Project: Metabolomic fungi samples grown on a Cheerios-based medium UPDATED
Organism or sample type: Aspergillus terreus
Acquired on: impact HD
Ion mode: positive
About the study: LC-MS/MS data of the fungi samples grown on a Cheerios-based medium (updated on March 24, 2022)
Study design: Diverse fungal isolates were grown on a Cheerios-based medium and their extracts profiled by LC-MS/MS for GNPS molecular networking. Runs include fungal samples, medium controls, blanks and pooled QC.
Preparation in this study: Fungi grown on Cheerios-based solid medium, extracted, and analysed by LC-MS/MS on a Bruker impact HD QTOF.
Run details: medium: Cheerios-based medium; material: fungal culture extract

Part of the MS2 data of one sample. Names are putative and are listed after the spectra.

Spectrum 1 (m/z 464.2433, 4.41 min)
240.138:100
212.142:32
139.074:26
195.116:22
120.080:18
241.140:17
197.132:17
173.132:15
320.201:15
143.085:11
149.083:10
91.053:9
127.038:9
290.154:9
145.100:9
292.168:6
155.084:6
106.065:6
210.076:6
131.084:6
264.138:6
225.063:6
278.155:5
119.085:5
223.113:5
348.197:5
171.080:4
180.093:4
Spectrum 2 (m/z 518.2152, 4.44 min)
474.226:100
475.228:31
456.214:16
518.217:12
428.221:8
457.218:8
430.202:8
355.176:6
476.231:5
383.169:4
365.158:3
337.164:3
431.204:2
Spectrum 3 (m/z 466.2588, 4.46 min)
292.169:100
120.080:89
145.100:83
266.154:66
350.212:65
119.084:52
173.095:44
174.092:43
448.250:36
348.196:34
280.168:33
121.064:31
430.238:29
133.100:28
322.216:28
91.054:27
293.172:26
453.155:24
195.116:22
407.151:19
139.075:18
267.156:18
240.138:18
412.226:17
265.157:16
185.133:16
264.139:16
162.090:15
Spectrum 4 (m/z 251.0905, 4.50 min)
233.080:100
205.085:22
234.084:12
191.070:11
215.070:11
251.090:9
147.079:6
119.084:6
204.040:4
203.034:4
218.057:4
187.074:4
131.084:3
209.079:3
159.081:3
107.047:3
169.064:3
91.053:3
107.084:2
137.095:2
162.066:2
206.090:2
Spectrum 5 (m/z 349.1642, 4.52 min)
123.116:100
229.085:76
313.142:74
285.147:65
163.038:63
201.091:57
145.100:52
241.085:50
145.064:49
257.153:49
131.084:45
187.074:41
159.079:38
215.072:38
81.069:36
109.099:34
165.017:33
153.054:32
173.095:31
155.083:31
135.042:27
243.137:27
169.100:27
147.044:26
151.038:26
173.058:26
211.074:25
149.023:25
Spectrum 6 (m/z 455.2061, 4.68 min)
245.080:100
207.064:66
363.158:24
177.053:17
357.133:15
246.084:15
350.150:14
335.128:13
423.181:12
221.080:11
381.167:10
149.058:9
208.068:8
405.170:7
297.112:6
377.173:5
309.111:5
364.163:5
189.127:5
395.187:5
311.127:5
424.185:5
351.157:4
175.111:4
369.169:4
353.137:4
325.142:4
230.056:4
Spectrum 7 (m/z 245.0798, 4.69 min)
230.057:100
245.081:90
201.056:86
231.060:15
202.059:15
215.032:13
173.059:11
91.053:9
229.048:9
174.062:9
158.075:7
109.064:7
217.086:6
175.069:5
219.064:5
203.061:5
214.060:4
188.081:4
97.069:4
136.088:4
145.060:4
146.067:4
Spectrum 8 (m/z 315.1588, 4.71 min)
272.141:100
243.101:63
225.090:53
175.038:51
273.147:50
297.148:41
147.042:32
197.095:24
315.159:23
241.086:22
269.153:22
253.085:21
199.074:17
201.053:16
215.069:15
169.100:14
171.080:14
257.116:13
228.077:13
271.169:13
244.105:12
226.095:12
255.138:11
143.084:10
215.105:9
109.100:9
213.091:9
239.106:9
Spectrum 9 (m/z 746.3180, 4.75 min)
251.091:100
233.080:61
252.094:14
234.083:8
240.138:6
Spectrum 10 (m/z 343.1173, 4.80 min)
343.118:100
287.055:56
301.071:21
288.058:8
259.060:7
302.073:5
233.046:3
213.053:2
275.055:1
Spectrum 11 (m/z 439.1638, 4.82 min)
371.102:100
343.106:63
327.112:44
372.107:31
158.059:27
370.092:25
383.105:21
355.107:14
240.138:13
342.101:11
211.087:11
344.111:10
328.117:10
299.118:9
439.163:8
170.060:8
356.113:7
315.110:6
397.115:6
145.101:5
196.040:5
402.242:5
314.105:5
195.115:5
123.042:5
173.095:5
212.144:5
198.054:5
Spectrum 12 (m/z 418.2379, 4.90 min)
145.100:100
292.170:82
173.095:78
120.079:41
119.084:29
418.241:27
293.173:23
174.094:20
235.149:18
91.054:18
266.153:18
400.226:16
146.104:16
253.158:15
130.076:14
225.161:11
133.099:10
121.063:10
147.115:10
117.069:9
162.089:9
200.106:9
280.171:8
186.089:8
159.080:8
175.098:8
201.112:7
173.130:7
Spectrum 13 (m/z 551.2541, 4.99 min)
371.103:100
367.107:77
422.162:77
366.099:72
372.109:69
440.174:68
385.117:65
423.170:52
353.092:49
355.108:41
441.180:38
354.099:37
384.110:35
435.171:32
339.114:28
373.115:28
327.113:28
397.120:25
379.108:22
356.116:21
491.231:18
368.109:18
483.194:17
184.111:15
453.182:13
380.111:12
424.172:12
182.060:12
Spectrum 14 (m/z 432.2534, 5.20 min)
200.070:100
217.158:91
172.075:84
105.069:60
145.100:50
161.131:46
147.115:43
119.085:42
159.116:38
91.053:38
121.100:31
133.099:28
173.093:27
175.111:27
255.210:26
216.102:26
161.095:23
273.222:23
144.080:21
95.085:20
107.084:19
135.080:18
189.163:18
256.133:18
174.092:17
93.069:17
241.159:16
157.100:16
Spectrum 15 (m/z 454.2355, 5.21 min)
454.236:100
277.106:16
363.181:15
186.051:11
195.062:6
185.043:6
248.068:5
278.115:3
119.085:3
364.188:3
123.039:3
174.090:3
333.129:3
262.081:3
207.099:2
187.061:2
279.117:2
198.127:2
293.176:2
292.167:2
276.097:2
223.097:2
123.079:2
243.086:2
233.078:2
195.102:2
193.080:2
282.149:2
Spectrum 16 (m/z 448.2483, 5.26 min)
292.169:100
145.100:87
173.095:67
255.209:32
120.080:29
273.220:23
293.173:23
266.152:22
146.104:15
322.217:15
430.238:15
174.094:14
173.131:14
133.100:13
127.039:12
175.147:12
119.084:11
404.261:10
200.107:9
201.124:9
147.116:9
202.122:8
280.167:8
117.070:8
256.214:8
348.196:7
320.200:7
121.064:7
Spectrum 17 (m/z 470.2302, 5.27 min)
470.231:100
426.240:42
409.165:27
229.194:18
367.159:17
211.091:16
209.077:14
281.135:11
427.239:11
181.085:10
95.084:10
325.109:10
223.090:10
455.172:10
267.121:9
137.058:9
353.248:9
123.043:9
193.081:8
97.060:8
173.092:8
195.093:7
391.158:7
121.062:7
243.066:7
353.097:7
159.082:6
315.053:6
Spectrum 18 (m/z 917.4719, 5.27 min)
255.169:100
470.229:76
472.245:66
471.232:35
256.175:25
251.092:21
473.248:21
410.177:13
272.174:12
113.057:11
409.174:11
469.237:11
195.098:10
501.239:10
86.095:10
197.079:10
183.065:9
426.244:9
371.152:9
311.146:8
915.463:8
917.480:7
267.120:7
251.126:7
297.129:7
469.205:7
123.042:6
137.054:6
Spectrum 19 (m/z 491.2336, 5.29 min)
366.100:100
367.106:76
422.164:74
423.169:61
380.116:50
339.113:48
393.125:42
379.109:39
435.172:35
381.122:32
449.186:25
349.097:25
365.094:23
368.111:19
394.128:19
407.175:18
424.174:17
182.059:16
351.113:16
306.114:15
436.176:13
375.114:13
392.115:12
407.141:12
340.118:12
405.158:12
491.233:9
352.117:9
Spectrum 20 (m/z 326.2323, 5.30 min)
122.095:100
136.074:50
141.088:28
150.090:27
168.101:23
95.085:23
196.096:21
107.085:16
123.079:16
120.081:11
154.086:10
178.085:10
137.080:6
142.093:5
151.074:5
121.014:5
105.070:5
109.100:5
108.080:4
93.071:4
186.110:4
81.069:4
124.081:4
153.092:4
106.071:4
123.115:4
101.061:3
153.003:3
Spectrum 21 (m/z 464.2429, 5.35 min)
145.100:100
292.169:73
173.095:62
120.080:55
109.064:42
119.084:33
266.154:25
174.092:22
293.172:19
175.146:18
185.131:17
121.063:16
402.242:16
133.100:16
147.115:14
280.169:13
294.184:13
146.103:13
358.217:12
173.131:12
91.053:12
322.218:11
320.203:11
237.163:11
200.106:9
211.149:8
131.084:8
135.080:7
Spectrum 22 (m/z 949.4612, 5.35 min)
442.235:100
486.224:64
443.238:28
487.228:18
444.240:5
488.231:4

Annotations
1 (464.2433): Best ion formula, uncertain: C28H34NO5+. Confidence 0.58.
Possible structures for C28H33NO5 [M+H]+ (probability): cytochalasin Z17, CC1=CCC(=O)OC23C(=O)NC(Cc4ccccc4)C2C(C)=C(C)C(O)C3C=CCC(C)C1=O, p=0.21; something else, p=0.79
Peaks: 348.197: C23H26NO2+; 320.201: C22H26NO+; 292.168: C20H22NO+; 290.154: C20H20NO+; 278.155: C19H20NO+; 264.138: C18H18NO+; 240.138: C16H18NO+; 212.142: C15H18N+; 210.076: C10H12NO4+; 197.132: C15H17+; 195.116: C15H15+; 173.132: C13H17+; 171.080: C12H11O+; 155.084: C12H11+; 145.100: C11H13+; 143.085: C11H11+; 139.074: C8H11O2+; 131.084: C10H11+; 127.038: C6H7O3+; 120.080: C8H10N+; 119.085: C9H11+; 106.065: C7H8N+; 91.053: C7H7+
2 (518.2152): Composition C28H33NNaO7+; not identified further. Class: Cytochalasans. Confidence 1.00.
Peaks: 518.217: C28H33NNaO7+ precursor; 474.226: C27H33NNaO5+; 456.214: C27H31NNaO4+; 430.202: C27H28NO4+
3 (466.2588): Composition C28H36NO5+; not identified further.
Peaks: 430.238: C28H32NO3+; 412.226: C28H30NO2+; 350.212: C23H28NO2+; 348.196: C23H26NO2+; 322.216: C22H28NO+; 292.169: C20H22NO+; 280.168: C19H22NO+; 266.154: C18H20NO+; 265.157: C19H21O+; 264.139: C18H18NO+; 240.138: C16H18NO+; 195.116: C15H15+; 185.133: C14H17+; 173.095: C12H13O+; 162.090: C10H12NO+; 145.100: C11H13+; 139.075: C8H11O2+; 133.100: C10H13+; 121.064: C8H9O+; 120.080: C8H10N+; 119.084: C9H11+; 91.054: C7H7+
4 (251.0905): Composition C13H15O5+; not identified further. Class: Benzopyrans. Confidence 1.00.
Peaks: 251.090: C13H15O5+ precursor; 233.080: C13H13O4+; 215.070: C13H11O3+; 205.085: C12H13O3+; 203.034: C11H7O4+; 191.070: C11H11O3+; 147.079: C10H11O+; 119.084: C9H11+
5 (349.1642): Likely formula C19H24O6 ([M+H]+, ion C19H25O6+).
Peaks: 313.142: C19H21O4+; 285.147: C18H21O3+; 257.153: C17H21O2+; 243.137: C16H19O2+; 229.085: C14H13O3+; 201.091: C13H13O2+; 187.074: C12H11O2+; 173.095: C12H13O+; 173.058: C11H9O2+; 169.100: C13H13+; 165.017: C8H5O4+; 163.038: C9H7O3+; 159.079: C11H11O+; 153.054: C8H9O3+; 151.038: C8H7O3+; 149.023: C8H5O3+; 147.044: C9H7O2+; 145.100: C11H13+; 145.064: C10H9O+; 135.042: C8H7O2+; 131.084: C10H11+; 123.116: C9H15+; 81.069: C6H9+
6 (455.2061): Best ion formula, uncertain: C26H31O7+.
Peaks: 423.181: C25H27O6+; 405.170: C25H25O5+; 395.187: C24H27O5+; 381.167: C23H25O5+; 377.173: C24H25O4+; 369.169: C22H25O5+; 363.158: C23H23O4+; 357.133: C20H21O6+; 353.137: C21H21O5+; 351.157: C22H23O4+; 350.150: C22H22O4+•; 335.128: C21H19O4+; 325.142: C20H21O4+; 311.127: C19H19O4+; 309.111: C19H17O4+; 297.112: C18H17O4+; 245.080: C14H13O4+; 221.080: C12H13O4+; 207.064: C11H11O4+; 189.127: C13H17O+; 177.053: C10H9O3+; 175.111: C12H15O+; 149.058: C9H9O2+
7 (245.0798): Likely formula C14H12O4 ([M+H]+, ion C14H13O4+).
Possible structures for C14H12O4 [M+H]+ (probability): 4-methoxy-3,6-dimethylfuro[3,2-g]chromen-7-one, COc1c2cc(C)c(=O)oc2cc2occ(C)c12, p=0.06; 5,7-dimethoxybenzo[f][1]benzofuran-4-ol, COc1cc(OC)c2c(O)c3ccoc3cc2c1, p=0.05; 9-methoxy-4,7-dimethylfuro[3,2-g]chromen-5-one, COc1c2occc2c(C)c2c(=O)cc(C)oc12, p=0.04; something else, p=0.85
Peaks: 245.081: C14H13O4+ precursor; 230.057: C13H10O4+•; 229.048: C13H9O4+; 219.064: C12H11O4+; 217.086: C13H13O3+; 215.032: C12H7O4+; 173.059: C11H9O2+; 109.064: C7H9O+; 91.053: C7H7+
8 (315.1588): Composition C19H23O4+; not identified further.
Peaks: 315.159: C19H23O4+ precursor; 297.148: C19H21O3+; 272.141: C17H20O3+•; 271.169: C18H23O2+; 269.153: C18H21O2+; 257.116: C16H17O3+; 255.138: C17H19O2+; 253.085: C16H13O3+; 243.101: C15H15O3+; 241.086: C15H13O3+; 239.106: C16H15O2+; 228.077: C14H12O3+•; 225.090: C15H13O2+; 215.105: C14H15O2+; 215.069: C13H11O3+; 213.091: C14H13O2+; 201.053: C12H9O3+; 199.074: C13H11O2+; 197.095: C14H13O+; 175.038: C10H7O3+; 171.080: C12H11O+; 169.100: C13H13+; 147.042: C9H7O2+; 143.084: C11H11+; 109.100: C8H13+
9 (746.3180): Unknown.
10 (343.1173): Likely formula C19H18O6 ([M+H]+, ion C19H19O6+).
Possible structures for C19H18O6 [M+H]+ (probability): C=CC(C)(C)c1c(O)c2c3c(c(O)cc(C)c3c1O)C(O)=C(O)C2=O, p=0.19; 1,4,6-Trihydroxy-5-methoxy-7-prenylxanthone, COc1c(O)c(CC=C(C)C)cc2c(=O)c3c(O)ccc(O)c3oc12, p=0.07; Umbilicaxanthone A, COc1cc(CC=C(C)C)c(O)c2c(=O)c3cc(O)cc(O)c3oc12, p=0.07; something else, p=0.67
Peaks: 343.118: C19H19O6+ precursor; 301.071: C16H13O6+; 287.055: C15H11O6+; 259.060: C14H11O5+
11 (439.1638): Likely formula C27H22N2O4 ([M+H]+, ion C27H23N2O4+).
Possible structures for C27H22N2O4 [M+H]+ (probability): Quinone C1-1, C=CC(C)(C)c1[nH]c2ccccc2c1C1=C(O)C(=O)C(c2c[nH]c3ccccc23)=C(O)C1=O, p=0.11; CC(C)=CCc1ccc2cc(C3=C(O)C(=O)C(c4cc5ccccc5[nH]4)=C(O)C3=O)[nH]c2c1, p=0.06; CC(C)=CCn1cc(C2=C(O)C(=O)C(c3c[nH]c4ccccc34)=C(O)C2=O)c2ccccc21, p=0.06; C=CC(C)(C)n1cc(C2=C(O)C(=O)C(c3c[nH]c4ccccc34)=C(O)C2=O)c2ccccc21, p=0.06; something else, p=0.71
Peaks: 439.163: C27H23N2O4+ precursor; 397.115: C24H17N2O4+; 371.102: C22H15N2O4+; 370.092: C22H14N2O4+•; 355.107: C22H15N2O3+; 343.106: C21H15N2O3+; 327.112: C21H15N2O2+; 315.110: C20H15N2O2+; 299.118: C20H15N2O+; 211.087: C13H11N2O+; 198.054: C12H8NO2+; 195.115: C15H15+; 173.095: C12H13O+; 170.060: C11H8NO+; 158.059: C10H8NO+; 145.101: C11H13+
12 (418.2379): Composition C27H32NO3+; not identified further.
Peaks: 418.241: C27H32NO3+ precursor; 400.226: C27H30NO2+; 292.170: C20H22NO+; 266.153: C18H20NO+; 253.158: C18H21O+; 235.149: C18H19+; 200.106: C13H14NO+; 186.089: C12H12NO+; 173.095: C12H13O+; 159.080: C11H11O+; 145.100: C11H13+; 133.099: C10H13+; 130.076: C10H10+•; 119.084: C9H11+; 117.069: C9H9+; 91.054: C7H7+
13 (551.2541): Likely formula C34H34N2O5 ([M+H]+, ion C34H35N2O5+).
Peaks: 491.231: C32H31N2O3+; 397.120: C24H17N2O4+; 385.117: C23H17N2O4+; 384.110: C23H16N2O4+•; 380.111: C24H16N2O3+•; 379.108: C24H15N2O3+; 372.109: C22H16N2O4+•; 371.103: C22H15N2O4+; 367.107: C23H15N2O3+; 366.099: C23H14N2O3+•; 355.108: C22H15N2O3+; 354.099: C22H14N2O3+•; 353.092: C22H13N2O3+; 184.111: C13H14N+; 182.060: C12H8NO+
14 (432.2534): Composition C28H34NO3+; not identified further.
Peaks: 273.222: C19H29O+; 256.133: C16H18NO2+; 255.210: C19H27+; 241.159: C17H21O+; 217.158: C15H21O+; 216.102: C13H14NO2+; 200.070: C12H10NO2+; 189.163: C14H21+; 175.111: C12H15O+; 174.092: C11H12NO+; 172.075: C11H10NO+; 161.131: C12H17+; 161.095: C11H13O+; 159.116: C12H15+; 157.100: C12H13+; 147.115: C11H15+; 145.100: C11H13+; 144.080: C10H10N+; 135.080: C9H11O+; 133.099: C10H13+; 121.100: C9H13+; 119.085: C9H11+; 107.084: C8H11+; 105.069: C8H9+; 95.085: C7H11+; 93.069: C7H9+; 91.053: C7H7+
15 (454.2355): Composition C28H33NNaO3+; not identified further. This ion alone may not settle the call.
Peaks: 454.236: C28H33NNaO3+ precursor; 282.149: C18H20NO2+; 277.106: C16H16NNaO2+•; 276.097: C16H15NNaO2+; 262.081: C15H13NNaO2+; 207.099: C10H16NaO3+; 198.127: C14H16N+; 195.102: C11H15O3+; 187.061: C11H9NO2+•; 186.051: C9H9NNaO2+; 185.043: C9H8NNaO2+•; 174.090: C11H12NO+; 123.079: C8H11O+; 119.085: C9H11+
16 (448.2483): Composition C28H34NO4+; not identified further. Confidence 1.00.
Possible structures for C28H33NO4 [M+H]+ (probability): arthriniumnin A, CC1=CCC(=O)OC23C(=O)NC(Cc4ccccc4)C2C(C)C(C)=CC3C=CCC(C)C1=O, p=0.30; something else, p=0.70
Peaks: 430.238: C28H32NO3+; 348.196: C23H26NO2+; 322.217: C22H28NO+; 320.200: C22H26NO+; 292.169: C20H22NO+; 280.167: C19H22NO+; 273.220: C19H29O+; 266.152: C18H20NO+; 255.209: C19H27+; 202.122: C13H16NO+; 200.107: C13H14NO+; 175.147: C13H19+; 173.131: C13H17+; 173.095: C12H13O+; 147.116: C11H15+; 145.100: C11H13+; 133.100: C10H13+; 127.039: C6H7O3+; 121.064: C8H9O+; 120.080: C8H10N+; 119.084: C9H11+; 117.070: C9H9+
17 (470.2302): Composition C28H33NNaO4+; not identified further. This ion alone may not settle the call.
Peaks: 470.231: C28H33NNaO4+ precursor; 426.240: C27H33NNaO2+; 267.121: C15H18NNaO2+•; 243.066: C14H11O4+; 229.194: C17H25+; 209.077: C9H14NaO4+; 181.085: C10H13O3+; 173.092: C10H14NaO+; 137.058: C8H9O2+; 123.043: C7H7O2+; 121.062: C6H10NaO+
18 (917.4719): Composition C56H66N2NaO8+; not identified further. This ion alone may not settle the call.
Peaks: 469.237: C31H33O4+; 251.126: C14H19O4+; 251.092: C13H15O5+; 183.065: C9H11O4+; 137.054: C3H9N2O4+; 123.042: C5H8NaO2+; 113.057: C4H10NaO2+; 86.095: C5H12N+
19 (491.2336): Composition C32H31N2O3+; not identified further. Class: Prenol lipids. Confidence 0.99.
Peaks: 491.233: C32H31N2O3+ precursor; 449.186: C29H25N2O3+; 435.172: C28H23N2O3+; 423.169: C27H23N2O3+; 405.158: C27H21N2O2+; 393.125: C25H17N2O3+; 392.115: C25H16N2O3+•; 381.122: C24H17N2O3+; 379.109: C24H15N2O3+; 375.114: C25H15N2O2+; 367.106: C23H15N2O3+; 366.100: C23H14N2O3+•; 351.113: C23H15N2O2+; 349.097: C23H13N2O2+; 339.113: C22H15N2O2+; 306.114: C22H14N2+•; 182.059: C12H8NO+
20 (326.2323): Likely formula C18H31NO4 ([M+H]+, ion C18H32NO4+).
Peaks: 196.096: C10H14NO3+; 178.085: C10H12NO2+; 168.101: C9H14NO2+; 154.086: C8H12NO2+; 151.074: C9H11O2+; 150.090: C9H12NO+; 136.074: C8H10NO+; 123.079: C8H11O+; 122.095: C8H12N+; 120.081: C8H10N+; 109.100: C8H13+; 108.080: C7H10N+; 107.085: C8H11+; 105.070: C8H9+; 95.085: C7H11+
21 (464.2429): Composition C28H34NO5+; not identified further. Class: Isoindoles and derivatives.
Possible structures for C28H33NO5 [M+H]+ (probability): Arundisin F, CC1=CCOC(=O)OC23C(=O)NC(Cc4ccccc4)C2C(C)C(C)=CC3C=CCC(C)C1=O, p=0.25; CC1=CCC(=O)OC23C(=O)NC(Cc4ccccc4)C2C(C)C2(C)OC2C3C=CCC(C)C1=O, p=0.05; something else, p=0.70
Peaks: 402.242: C27H32NO2+; 358.217: C25H28NO+; 322.218: C22H28NO+; 294.184: C20H24NO+; 292.169: C20H22NO+; 280.169: C19H22NO+; 266.154: C18H20NO+; 237.163: C18H21+; 211.149: C16H19+; 200.106: C13H14NO+; 185.131: C14H17+; 175.146: C13H19+; 173.131: C13H17+; 173.095: C12H13O+; 147.115: C11H15+; 145.100: C11H13+; 135.080: C9H11O+; 133.100: C10H13+; 131.084: C10H11+; 121.063: C8H9O+; 120.080: C8H10N+; 119.084: C9H11+; 109.064: C7H9O+; 91.053: C7H7+
22 (949.4612): Composition C56H66N2NaO10+; not identified further. This ion alone may not settle the call. Confidence 0.95.
